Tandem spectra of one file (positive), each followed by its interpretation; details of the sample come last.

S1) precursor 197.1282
59.0495 ... 14% [C3H7O+] / 70.0654 ... 36% [C4H8N+] / 73.0650 ... 20% [C4H9O+] / 84.0808 ... 44% [C5H10N+] / 103.0752 ... 14% [C5H11O2+ loss of C5H6N2] / 117.0908 ... 12% [C6H13O2+ loss of C4H4N2] / 120.0806 ... 20% [C8H10N+ loss of C2H7NO2] / 129.1022 ... 17% [C6H13N2O+ loss of C4H4O] / 130.0863 ... 12% [C6H12NO2+ loss of C4H5N] / 134.0963 ... 88% [C9H12N+ loss of CH5NO2] / 151.0861 ... 13% [C8H11N2O+ loss of C2H6O] / 169.1337 ... 12% [C9H17N2O+ loss of CO] / 179.1158 ... 12% / 197.1283 ... 100% [precursor].
Ion formula C10H17N2O2+; adduct and structure open. Observed at 73 s.

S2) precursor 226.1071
70.0654 ... 29% [C4H8N+] / 72.0810 ... 63% [C4H10N+] / 84.0445 ... 14% [C4H6NO+] / 84.0809 ... 12% [C5H10N+] / 100.0757 ... 17% [C5H10NO+] / 120.0807 ... 30% [C8H10N+] / 122.0961 ... 53% [C8H12N+] / 139.1231 ... 28% / 180.1020 ... 30% [C10H14NO2+ loss of CH2O2] / 184.9692 ... 10% / 191.0700 ... 61% [C11H11O3+ loss of H2O + NH3] / 203.9379 ... 11% / 208.0964 ... 33% [C11H14NO3+ loss of H2O] / 226.1073 ... 100% [precursor].
Ion formula C11H16NO4+; adduct and structure open. Observed at 76 s.

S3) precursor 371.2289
70.0654 ... 14% [C4H8N+] / 72.0809 ... 10% [C4H10N+] / 84.0444 ... 9% [C4H6NO+] / 84.0808 ... 26% [C5H10N+] / 86.0963 ... 18% [C5H12N+] / 116.0706 ... 5% [C5H10NO2+] / 129.1021 ... 100% [C6H13N2O+] / 222.1245 ... 5% / 223.1064 ... 4% / 240.1334 ... 30% [C11H18N3O3+] / 258.1449 ... 14% [C11H20N3O4+] / 371.2291 ... 24% [precursor].
Ion formula C17H31N4O5+; adduct and structure open. Observed at 82 s.
Structure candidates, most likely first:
- Glu-Lys-Leu, CC(C)CC(NC(=O)C(CCCCN)NC(=O)C(N)CCC(=O)O)C(=O)O as [M+H-H2O]+ 0.06
- CC(C)CC(NC(=O)C(CCCCN)NC(=O)C1CCC(=O)N1)C(=O)O as [M+H]+ (in silico) 0.04
- Glu-Lys-Ile, CCC(C)C(NC(=O)C(CCCCN)NC(=O)C(N)CCC(=O)O)C(=O)O as [M+H-H2O]+ 0.04
- other 0.86

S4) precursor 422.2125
70.0654 ... 56% [C4H8N+] / 84.0444 ... 45% [C4H6NO+] / 86.0963 ... 19% [C5H12N+] / 126.0549 ... 100% [C6H8NO2+] / 127.0864 ... 6% [C6H11N2O+] / 129.1027 ... 6% [C6H13N2O+] / 132.1017 ... 17% [C6H14NO2+] / 173.1282 ... 18% [C8H17N2O2+] / 183.1492 ... 7% [C10H19N2O+] / 204.0866 ... 12% [C8H14NO5+] / 211.1431 ... 6% [C11H19N2O2+] / 213.1241 ... 26% [C10H17N2O3+] / 219.1341 ... 47% [C9H19N2O4+] / 310.1747 ... 13% [C15H24N3O4+].
Likely formula C17H31N3O9 ([M+H]+, ion C17H32N3O9+). Observed at 83 s.
Structure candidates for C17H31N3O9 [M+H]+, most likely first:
- CC(=O)NC1C(OCC(N)C(=O)NC(CC(C)C)C(=O)O)OC(CO)C(O)C1O (in silico) 0.07
- CCC(C)C(NC(=O)C(N)COC1OC(CO)C(O)C(O)C1NC(C)=O)C(=O)O (in silico) 0.07
- other 0.86

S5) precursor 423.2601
70.0654 ... 100% [C4H8N+] / 84.0445 ... 32% [C4H6NO+] / 86.0963 ... 25% [C5H12N+] / 98.0599 ... 16% [C5H8NO+] / 116.0707 ... 13% [C5H10NO2+] / 120.0807 ... 11% [C8H10N+] / 126.0548 ... 54% [C6H8NO2+] / 127.0580 ... 10% / 183.1488 ... 32% [C10H19N2O+] / 211.1439 ... 35% [C11H19N2O2+] / 213.1231 ... 68% [C10H17N2O3+] / 219.1345 ... 21% [C9H19N2O4+] / 310.1750 ... 37% [C15H24N3O4+] / 423.2603 ... 12% [precursor].
Likely formula C21H34N4O5 ([M+H]+, ion C21H35N4O5+). Class: Polypeptides. Observed at 83 s.
Structure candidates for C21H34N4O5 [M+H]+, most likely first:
- CC(C)CC(N)C(=O)N1CCCC1C(=O)N1CCCC1C(=O)N1CCCC1C(=O)O (in silico) 0.12
- CCC(C)C(N)C(=O)N1CCCC1C(=O)N1CCCC1C(=O)N1CCCC1C(=O)O (in silico) 0.09
- other 0.79

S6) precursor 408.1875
70.0654 ... 12% [C4H8N+] / 101.0710 ... 8% [C4H9N2O+] / 120.0807 ... 100% [C8H10N+] / 121.0842 ... 7% / 129.0659 ... 9% [C5H9N2O2+] / 147.0764 ... 7% [C5H11N2O3+] / 166.0862 ... 31% [C9H12NO2+] / 205.0971 ... 6% [C11H13N2O2+].
Likely formula C18H25N5O6 ([M+H]+, ion C18H26N5O6+). Class: Polypeptides. Observed at 84 s.

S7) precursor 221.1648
70.0653 ... 4% [C4H8N+] / 86.0965 ... 100% [C5H12N+] / 90.9765 ... 12% / 91.0540 ... 23% [C7H7+] / 101.0596 ... 19% / 120.0809 ... 15% [C8H10N+] / 161.0707 ... 10% / 203.0813 ... 12% / 204.1383 ... 47% [C13H18NO+ loss of NH3] / 221.1646 ... 71% [precursor].
Likely formula C13H20N2O ([M+H]+, ion C13H21N2O+). Class: Benzene and substituted derivatives. Observed at 87 s.
Structure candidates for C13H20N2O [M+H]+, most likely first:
- N-(5-aminopentyl)-2-phenylacetamide, NCCCCCNC(=O)Cc1ccccc1 (in silico) 0.23
- other 0.77

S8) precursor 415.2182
53.9259 ... 4% / 70.0653 ... 89% [C4H8N+] / 84.0808 ... 9% [C5H10N+] / 86.0963 ... 18% [C5H12N+] / 102.0547 ... 5% [C4H8NO2+] / 110.0714 ... 5% [C5H8N3+] / 116.0707 ... 9% [C5H10NO2+] / 129.1018 ... 7% [C6H13N2O+] / 141.0659 ... 6% [C6H9N2O2+] / 162.2028 ... 4% / 229.1549 ... 100% [C11H21N2O3+] / 312.3518 ... 5% / 334.1088 ... 5%.
Likely formula C18H30N4O7 ([M+H]+, ion C18H31N4O7+). Observed at 88 s.

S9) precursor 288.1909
72.0810 ... 11% [C4H10N+] / 75.0555 ... 14% [C2H7N2O+] / 86.0964 ... 34% [C5H12N+] / 118.0863 ... 8% [C5H12NO2+] / 143.1178 ... 100% [C7H15N2O+] / 144.1215 ... 4% / 171.1127 ... 16% [C8H15N2O2+].
Likely formula C13H25N3O4 ([M+H]+, ion C13H26N3O4+). Observed at 89 s.
Structure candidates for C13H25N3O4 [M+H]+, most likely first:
- Gly-Ile-Val, CCC(C)C(NC(=O)CN)C(=O)NC(C(=O)O)C(C)C 0.23
- Gly-Leu-Val, CC(C)CC(NC(=O)CN)C(=O)NC(C(=O)O)C(C)C 0.07
- other 0.70

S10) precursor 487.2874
70.0655 ... 22% [C4H8N+] / 72.0810 ... 100% [C4H10N+] / 84.0445 ... 21% [C4H6NO+] / 86.0964 ... 29% [C5H12N+] / 101.0709 ... 18% [C4H9N2O+] / 117.1020 ... 27% [C5H13N2O+] / 132.1020 ... 13% [C6H14NO2+] / 197.1284 ... 18% [C10H17N2O2+] / 211.1076 ... 15% [C10H15N2O3+] / 228.1337 ... 28% [C10H18N3O3+] / 242.1499 ... 54% [C11H20N3O3+] / 243.1329 ... 37% [C11H19N2O4+] / 260.1597 ... 32% [C11H22N3O4+] / 356.1935 ... 8% [C15H26N5O5+].
Likely formula C21H38N6O7 ([M+H]+, ion C21H39N6O7+). Observed at 89 s.
Structure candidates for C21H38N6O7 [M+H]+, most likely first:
- CC(C)CC(NC(=O)C(CCC(N)=O)NC(=O)C(CCC(N)=O)NC(=O)C(N)C(C)C)C(=O)O (in silico) 0.08
- CCC(C)C(NC(=O)C(CCC(N)=O)NC(=O)C(CCC(N)=O)NC(=O)C(N)C(C)C)C(=O)O (in silico) 0.03
- other 0.89

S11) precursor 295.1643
70.0654 ... 8% [C4H8N+] / 72.0809 ... 5% [C4H10N+] / 84.0807 ... 7% [C5H10N+] / 86.0963 ... 17% [C5H12N+] / 91.0541 ... 5% [C7H7+] / 119.0490 ... 5% [C8H7O+] / 120.0803 ... 10% [C8H10N+] / 136.0755 ... 100% [C8H10NO+] / 295.1632 ... 11% [precursor].
[M+H]+ of C15H22N2O4: H-Tyr-Ile-OH, CCC(C)C(NC(=O)C(N)Cc1ccc(O)cc1)C(=O)O, or an isomer much like it. Class: Carboxylic acids and derivatives. Observed at 96 s.
Structure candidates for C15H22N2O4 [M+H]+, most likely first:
- H-Tyr-Ile-OH, CCC(C)C(NC(=O)C(N)Cc1ccc(O)cc1)C(=O)O 0.16
- H-Tyr-Leu-OH, CC(C)CC(NC(=O)C(N)Cc1ccc(O)cc1)C(=O)O 0.09
- other 0.75

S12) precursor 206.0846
56.0499 ... 33% [C3H6N+] / 57.0339 ... 13% [C3H5O+] / 61.0109 ... 5% [C2H5S+] / 70.0653 ... 30% [C4H8N+] / 102.0550 ... 5% [C4H8NO2+] / 104.0527 ... 100% [C4H10NS+] / 112.0754 ... 29% [C6H10NO+ loss of C2H6O2S] / 133.0316 ... 46% [C5H9O2S+ loss of C3H7NO] / 146.0601 ... 10% / 150.0583 ... 68% [C5H12NO2S+ loss of C3H4O] / 158.0814 ... 50% [C7H12NO3+ loss of CH4S] / 160.0788 ... 15% [C7H14NOS+ loss of CH2O2] / 188.0713 ... 14%.
Likely formula C8H15NO3S ([M+H]+, ion C8H16NO3S+). Class: Carboxylic acids and derivatives. Observed at 97 s.
Structure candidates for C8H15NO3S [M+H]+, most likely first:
- N-propanoyl-methionine, CCC(=O)NC(CCSC)C(=O)O 0.17
- other 0.83

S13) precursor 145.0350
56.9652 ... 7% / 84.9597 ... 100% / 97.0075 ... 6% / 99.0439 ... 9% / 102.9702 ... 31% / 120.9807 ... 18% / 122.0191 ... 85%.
No annotation. Observed at 98 s.

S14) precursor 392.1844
56.0499 ... 34% [C3H6N+] / 57.0703 ... 9% [C4H9+] / 71.0857 ... 10% [C5H11+] / 86.0964 ... 98% [C5H12N+] / 98.0599 ... 65% [C5H8NO+] / 120.0808 ... 17% [C8H10N+] / 148.0423 ... 9% [C5H10NO2S+] / 149.0232 ... 73% [C8H5O3+] / 150.0583 ... 12% [C5H12NO2S+] / 162.0589 ... 14% [C6H12NO2S+] / 167.0336 ... 9% [C8H7O4+] / 190.0531 ... 100% [C7H12NO3S+] / 203.1387 ... 40% [C9H19N2O3+] / 215.1384 ... 10% [C10H19N2O3+].
Likely formula C16H29N3O6S ([M+H]+, ion C16H30N3O6S+). Class: Polypeptides. Observed at 100 s.
Structure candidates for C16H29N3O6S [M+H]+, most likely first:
- CCC(C)C(NC(=O)C(CCS(C)=O)NC(C)=O)C(=O)NC(C)C(=O)O (in silico) 0.12
- CC(=O)NC(CCS(C)=O)C(=O)NC(CC(C)C)C(=O)NC(C)C(=O)O (in silico) 0.04
- other 0.84

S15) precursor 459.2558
55.0548 ... 8% [C4H7+] / 70.0654 ... 34% [C4H8N+] / 72.0809 ... 65% [C4H10N+] / 86.0962 ... 60% [C5H12N+] / 116.0703 ... 11% [C5H10NO2+] / 129.1020 ... 100% [C6H13N2O+] / 133.0604 ... 13% [C4H9N2O3+] / 143.1175 ... 45% [C7H15N2O+] / 157.0976 ... 23% [C7H13N2O2+] / 171.1120 ... 42% [C8H15N2O2+] / 228.1344 ... 36% [C10H18N3O3+] / 229.1554 ... 9% [C11H21N2O3+] / 299.2067 ... 37% [C14H27N4O3+] / 327.2043 ... 13%.
Likely formula C19H34N6O7 ([M+H]+, ion C19H35N6O7+). Class: Polypeptides. Observed at 111 s.
Structure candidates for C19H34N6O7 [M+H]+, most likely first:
- CC(C)CC(NC(=O)CN)C(=O)NCC(=O)NC(C(=O)NCC(=O)NCC(=O)O)C(C)C (in silico) 0.12
- other 0.88

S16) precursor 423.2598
70.0653 ... 100% [C4H8N+] / 86.0964 ... 37% [C5H12N+] / 98.0599 ... 9% [C5H8NO+] / 116.0704 ... 13% [C5H10NO2+] / 126.0549 ... 15% [C6H8NO2+] / 136.0755 ... 9% [C8H10NO+] / 182.0813 ... 16% [C9H12NO3+] / 183.1489 ... 36% [C10H19N2O+] / 197.1282 ... 10% [C10H17N2O2+] / 211.1439 ... 34% [C11H19N2O2+] / 213.1232 ... 63% [C10H17N2O3+] / 215.1392 ... 16% [C10H19N2O3+] / 310.1754 ... 35% [C15H24N3O4+] / 423.2601 ... 11% [precursor].
Likely formula C21H34N4O5 ([M+H]+, ion C21H35N4O5+). Class: Polypeptides. Observed at 114 s.
Structure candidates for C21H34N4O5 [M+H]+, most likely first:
- CC(C)CC(N)C(=O)N1CCCC1C(=O)N1CCCC1C(=O)N1CCCC1C(=O)O (in silico) 0.12
- CCC(C)C(N)C(=O)N1CCCC1C(=O)N1CCCC1C(=O)N1CCCC1C(=O)O (in silico) 0.09
- other 0.79

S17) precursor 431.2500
70.0653 ... 10% [C4H8N+] / 72.0810 ... 61% [C4H10N+] / 84.0445 ... 4% [C4H6NO+] / 84.0809 ... 10% [C5H10N+] / 86.0964 ... 100% [C5H12N+] / 102.0549 ... 14% [C4H8NO2+] / 129.1020 ... 6% [C6H13N2O+] / 186.0863 ... 4% [C7H12N3O3+] / 197.1276 ... 4% [C10H17N2O2+] / 201.1231 ... 35% [C9H17N2O3+] / 203.1386 ... 28% [C9H19N2O3+] / 215.1395 ... 5% [C10H19N2O3+] / 229.1183 ... 40% [C10H17N2O4+].
Likely formula C19H34N4O7 ([M+H]+, ion C19H35N4O7+). Observed at 114 s.

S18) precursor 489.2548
70.0654 ... 9% [C4H8N+] / 72.0810 ... 37% [C4H10N+] / 86.0964 ... 100% [C5H12N+] / 87.0999 ... 7% / 102.0547 ... 7% [C4H8NO2+] / 148.0602 ... 8% [C5H10NO4+] / 201.1231 ... 20% [C9H17N2O3+] / 229.1179 ... 23% [C10H17N2O4+] / 245.1849 ... 23% [C12H25N2O3+] / 261.1434 ... 23% [C11H21N2O5+].
Ion formula C21H37N4O9+; adduct and structure open. Class: Polypeptides. Observed at 116 s.

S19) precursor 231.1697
56.0499 ... 6% [C3H6N+] / 70.0654 ... 7% [C4H8N+] / 72.0811 ... 20% [C4H10N+] / 74.0602 ... 100% [C3H8NO+] / 84.0444 ... 4% [C4H6NO+] / 84.0809 ... 16% [C5H10N+] / 84.9597 ... 7% / 86.0964 ... 66% [C5H12N+] / 120.0805 ... 6% [C8H10N+] / 129.1024 ... 5% [C6H13N2O+] / 132.1016 ... 40% [C6H14NO2+ loss of C5H9NO] / 187.1443 ... 19% [C9H19N2O2+ loss of C2H4O] / 210.9506 ... 6%.
Likely formula C11H22N2O3 ([M+H]+, ion C11H23N2O3+). Class: Carboxylic acids and derivatives. Observed at 117 s.

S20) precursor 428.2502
70.0654 ... 87% [C4H8N+] / 72.0809 ... 25% [C4H10N+] / 84.0808 ... 9% [C5H10N+] / 86.0963 ... 12% [C5H12N+] / 116.0704 ... 7% [C5H10NO2+] / 127.0864 ... 84% [C6H11N2O+] / 129.1020 ... 36% [C6H13N2O+] / 155.0814 ... 96% [C7H11N2O2+] / 157.0965 ... 13% [C7H13N2O2+] / 215.1389 ... 100% [C10H19N2O3+] / 254.1496 ... 7% [C12H20N3O3+] / 272.1598 ... 87% [C12H22N3O4+] / 410.2392 ... 21% [C19H32N5O5+ loss of H2O] / 428.2494 ... 8% [precursor].
Likely formula C19H33N5O6 ([M+H]+, ion C19H34N5O6+). Class: Polypeptides. Observed at 123 s.
Structure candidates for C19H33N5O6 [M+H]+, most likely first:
- CC(C)C(NC(=O)C1CCCN1C(=O)CNC(=O)C(NC(=O)CN)C(C)C)C(=O)O (in silico) 0.19
- other 0.81

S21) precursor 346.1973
70.0653 ... 15% [C4H8N+] / 72.0810 ... 44% [C4H10N+] / 86.0964 ... 100% [C5H12N+] / 118.0860 ... 8% [C5H12NO2+] / 127.0866 ... 10% [C6H11N2O+] / 132.1020 ... 7% [C6H14NO2+] / 142.0859 ... 10% [C7H12NO2+] / 169.0970 ... 8% [C8H13N2O2+] / 183.1125 ... 9% [C9H15N2O2+] / 187.1075 ... 100% [C8H15N2O3+] / 201.1231 ... 30% [C9H17N2O3+] / 215.1029 ... 18% [C9H15N2O4+] / 229.1180 ... 19% [C10H17N2O4+] / 233.1128 ... 12% [C9H17N2O5+].
Likely formula C15H27N3O6 ([M+H]+, ion C15H28N3O6+). Observed at 125 s.
Structure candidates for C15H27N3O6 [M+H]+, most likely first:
- Val-Asp-Ile, CCC(C)C(NC(=O)C(CC(=O)O)NC(=O)C(N)C(C)C)C(=O)O 0.09
- Val-Asp-Leu, CC(C)CC(NC(=O)C(CC(=O)O)NC(=O)C(N)C(C)C)C(=O)O 0.07
- other 0.84

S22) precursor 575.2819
70.0654 ... 100% [C4H8N+] / 116.0706 ... 5% [C5H10NO2+] / 126.0548 ... 7% [C6H8NO2+] / 183.0764 ... 7% [C8H11N2O3+] / 195.1133 ... 5% [C10H15N2O2+] / 213.1230 ... 27% [C10H17N2O3+] / 238.1187 ... 5% [C11H16N3O3+] / 266.1130 ... 47% [C12H16N3O4+] / 310.1754 ... 31% [C15H24N3O4+] / 335.1711 ... 16% / 363.1664 ... 14% [C17H23N4O5+] / 407.2292 ... 14% [C20H31N4O5+].
Likely formula C27H38N6O8 ([M+H]+, ion C27H39N6O8+). Observed at 125 s.
Structure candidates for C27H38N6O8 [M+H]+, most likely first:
- O=C1CCC(C(=O)NCC(=O)N2CCCC2C(=O)N2CCCC2C(=O)N2CCCC2C(=O)N2CCCC2C(=O)O)N1 (in silico) 0.19
- other 0.81

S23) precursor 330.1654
69.0700 ... 21% [C5H9+] / 70.0654 ... 26% [C4H8N+] / 72.0810 ... 22% [C4H10N+] / 84.0444 ... 53% [C4H6NO+] / 84.0807 ... 19% [C5H10N+] / 86.0964 ... 84% [C5H12N+] / 102.0548 ... 100% [C4H8NO2+] / 110.0234 ... 26% [C5H4NO2+] / 116.0705 ... 21% [C5H10NO2+] / 141.1020 ... 21% [C7H13N2O+] / 166.0861 ... 94% [C9H12NO2+] / 187.1075 ... 24% [C8H15N2O3+] / 212.0915 ... 65% [C10H14NO4+] / 271.1284 ... 40% [C12H19N2O5+ loss of C2H5NO].
Likely formula C14H23N3O6 ([M+H]+, ion C14H24N3O6+). Observed at 129 s.

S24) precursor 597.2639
70.0654 ... 5% [C4H8N+] / 84.0807 ... 2% [C5H10N+] / 86.0964 ... 1% [C5H12N+] / 116.0707 ... 1% [C5H10NO2+] / 129.1021 ... 2% [C6H13N2O+] / 138.0538 ... 2% / 235.1044 ... 1% / 306.1050 ... 9% / 332.1576 ... 5% [C15H23N3NaO4+] / 403.1575 ... 16% / 429.2126 ... 8% [C22H29N4O5+] / 500.2116 ... 24% / 501.2152 ... 1% / 597.2639 ... 100% [precursor].
Likely formula C27H38N6O8 ([M+Na]+, ion C27H38N6NaO8+). Observed at 130 s.
Structure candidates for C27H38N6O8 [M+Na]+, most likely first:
- O=C1CCC(C(=O)NCC(=O)N2CCCC2C(=O)N2CCCC2C(=O)N2CCCC2C(=O)N2CCCC2C(=O)O)N1 (in silico) 0.16
- other 0.84

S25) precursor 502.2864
70.0654 ... 15% [C4H8N+] / 84.0445 ... 10% [C4H6NO+] / 84.0807 ... 13% [C5H10N+] / 86.0964 ... 100% [C5H12N+] / 102.0548 ... 9% [C4H8NO2+] / 116.0706 ... 8% [C5H10NO2+] / 129.1019 ... 18% [C6H13N2O+] / 130.0497 ... 27% [C5H8NO3+] / 141.0655 ... 11% [C6H9N2O2+] / 147.0763 ... 64% [C5H11N2O3+] / 215.1389 ... 31% [C10H19N2O3+] / 243.1334 ... 48% [C11H19N2O4+] / 260.1600 ... 46% [C11H22N3O4+] / 274.1040 ... 9% [C10H16N3O6+].
Likely formula C22H39N5O8 ([M+H]+, ion C22H40N5O8+). Observed at 136 s.

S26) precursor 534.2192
84.0444 ... 17% [C4H6NO+] / 102.0548 ... 50% [C4H8NO2+] / 130.0650 ... 31% [C9H8N+] / 132.0806 ... 9% [C9H10N+] / 155.0814 ... 26% [C7H11N2O2+] / 159.0915 ... 16% [C10H11N2+] / 173.0919 ... 93% [C7H13N2O3+] / 188.0704 ... 62% [C11H10NO2+] / 201.0867 ... 100% [C8H13N2O4+] / 205.0970 ... 32% [C11H13N2O2+] / 270.1231 ... 28% [C15H16N3O2+] / 316.1285 ... 75% [C16H18N3O4+] / 330.1287 ... 20% [C13H20N3O7+] / 334.1391 ... 13% [C16H20N3O5+].
Likely formula C24H31N5O9 ([M+H]+, ion C24H32N5O9+). Observed at 143 s.

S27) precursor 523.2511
70.0653 ... 43% [C4H8N+] / 72.0809 ... 34% [C4H10N+] / 86.0964 ... 70% [C5H12N+] / 118.0861 ... 22% [C5H12NO2+] / 120.0807 ... 100% [C8H10N+] / 132.1016 ... 38% [C6H14NO2+] / 136.0754 ... 52% [C8H10NO+] / 177.1019 ... 75% [C10H13N2O+] / 187.1069 ... 41% [C8H15N2O3+] / 189.1228 ... 55% [C8H17N2O3+] / 193.0970 ... 54% [C10H13N2O2+] / 205.0968 ... 33% [C11H13N2O2+] / 205.1179 ... 28% [C8H17N2O4+] / 301.1502 ... 28% [C12H21N4O5+].
Likely formula C23H34N6O8 ([M+H]+, ion C23H35N6O8+). Class: Polypeptides. Observed at 143 s.

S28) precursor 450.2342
70.0653 ... 8% [C4H8N+] / 72.0810 ... 9% [C4H10N+] / 86.0965 ... 6% [C5H12N+] / 120.0807 ... 100% [C8H10N+] / 129.0657 ... 13% [C5H9N2O2+] / 141.0657 ... 5% [C6H9N2O2+] / 177.1021 ... 25% [C10H13N2O+] / 186.0872 ... 15% [C7H12N3O3+] / 205.0969 ... 7% [C11H13N2O2+] / 234.1229 ... 4% [C12H16N3O2+] / 265.1543 ... 8% [C14H21N2O3+] / 305.1599 ... 25% [C15H21N4O3+] / 333.1552 ... 7% [C16H21N4O4+].
Likely formula C21H31N5O6 ([M+H]+, ion C21H32N5O6+). Class: Polypeptides. Observed at 144 s.
Structure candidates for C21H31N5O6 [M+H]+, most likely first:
- CC(N)C(=O)NCC(=O)NCC(=O)NC(Cc1ccccc1)C(=O)NC(C(=O)O)C(C)C (in silico) 0.22
- other 0.78

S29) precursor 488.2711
70.0653 ... 26% [C4H8N+] / 72.0810 ... 29% [C4H10N+] / 84.0444 ... 54% [C4H6NO+] / 84.0806 ... 18% [C5H10N+] / 86.0964 ... 100% [C5H12N+] / 101.0708 ... 100% [C4H9N2O+] / 183.1128 ... 40% [C9H15N2O2+] / 197.1282 ... 49% [C10H17N2O2+] / 215.1389 ... 37% [C10H19N2O3+] / 225.1229 ... 28% [C11H17N2O3+] / 228.1342 ... 63% [C10H18N3O3+] / 229.1181 ... 53% [C10H17N2O4+] / 246.1441 ... 26% [C10H20N3O4+] / 353.1804 ... 31% [C16H25N4O5+].
Likely formula C21H37N5O8 ([M+H]+, ion C21H38N5O8+). Observed at 147 s.

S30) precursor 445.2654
70.0654 ... 10% [C4H8N+] / 72.0810 ... 7% [C4H10N+] / 84.0808 ... 8% [C5H10N+] / 86.0964 ... 100% [C5H12N+] / 90.0548 ... 5% [C3H8NO2+] / 102.0547 ... 6% [C4H8NO2+] / 129.1016 ... 4% [C6H13N2O+] / 197.1284 ... 6% [C10H17N2O2+] / 203.1389 ... 29% [C9H19N2O3+] / 215.1389 ... 31% [C10H19N2O3+] / 243.1335 ... 38% [C11H19N2O4+].
Likely formula C20H36N4O7 ([M+H]+, ion C20H37N4O7+). Observed at 149 s.
Structure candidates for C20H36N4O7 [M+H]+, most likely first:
- CCC(C)C(NC(=O)C(C)NC(=O)C(CCC(=O)O)NC(=O)C(N)CC(C)C)C(=O)O (in silico) 0.10
- other 0.90

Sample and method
Source: Homo sapiens
Mass spectrometer: Q Exactive
Study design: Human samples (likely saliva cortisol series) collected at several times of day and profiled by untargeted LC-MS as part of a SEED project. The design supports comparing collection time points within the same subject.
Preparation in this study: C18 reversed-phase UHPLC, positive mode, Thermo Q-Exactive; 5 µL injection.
Run details: method: C18 reversed-phase, positive mode, Q Exactive; time: waking
Data set: SEED - - part 1 Jan 2018
Keywords: SEED, Human
